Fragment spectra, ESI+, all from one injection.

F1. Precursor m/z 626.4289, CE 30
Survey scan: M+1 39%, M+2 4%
1. 433.3685 ... 18 C28H49O3+
2. 415.3586 ... 100 C28H47O2+
3. 387.3273 ... 5 C26H43O2+
4. 295.3009 ... 17 C20H39O+
5. 205.1236 ... 40 C13H17O2+
6. 191.1075 ... 32 C12H15O2+
7. 177.0920 ... 29 C11H13O2+
8. 151.0760 ... 96 C9H11O2+
9. 141.0188 ... 13 C6H5O4+
10. 81.0702 ... 6 C6H9+
Call: Likely formula C34H56O9 ([M+NH4]+, ion C34H60NO9+). Class: Prenol lipids. Estimated probability 0.98. Retention 146 s.

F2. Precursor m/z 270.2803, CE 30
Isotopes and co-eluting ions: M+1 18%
1. 270.2801 ... 100 C17H36NO+ (precursor)
2. 116.1074 ... 2 C6H14NO+
3. 103.0388 ... 1
4. 102.0916 ... 1 C5H12NO+
Call: The ion is C17H36NO+. Estimated probability 0.99. Retention 160 s.
Chance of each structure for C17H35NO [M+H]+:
- N-dodecylpentanamide, CCCCCCCCCCCCNC(=O)CCCC: 0.36
- Capsi-amide, CC(=O)NCCCCCCCCCCCCC(C)C: 0.18
- N,N-dimethylpentadecanamide, CCCCCCCCCCCCCCC(=O)N(C)C: 0.05
- N-Methyl hexadecanamide, CCCCCCCCCCCCCCCC(=O)NC: 0.04
- none of these: 0.37

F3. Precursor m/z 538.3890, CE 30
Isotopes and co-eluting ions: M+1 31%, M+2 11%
1. 538.3895 ... 38 C27H57NO7P+ (precursor)
2. 520.3795 ... 8 C27H55NO6P+ (loss of H2O)
3. 355.3222 ... 2
4. 184.0741 ... 100 C5H15NO4P+
5. 125.0004 ... 5 C2H6O4P+
6. 104.1074 ... 79 C5H14NO+
7. 86.0968 ... 15 C5H12N+
Call: LPC 19:0, C27H56NO7P, [M+H]+; lysophosphatidylcholine by its class-specific fragments. Retention 162 s.

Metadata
Organism: Homo sapiens
Mass spectrometer: Thermo Q Exactive Plus Orbitrap
Study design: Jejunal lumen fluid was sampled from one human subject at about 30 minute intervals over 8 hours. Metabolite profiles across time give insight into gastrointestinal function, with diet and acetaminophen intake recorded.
This injection: material: jejunum lumen supernatant; method: CSH, positive mode; time: time point 12; factor: Time point 12
Dataset: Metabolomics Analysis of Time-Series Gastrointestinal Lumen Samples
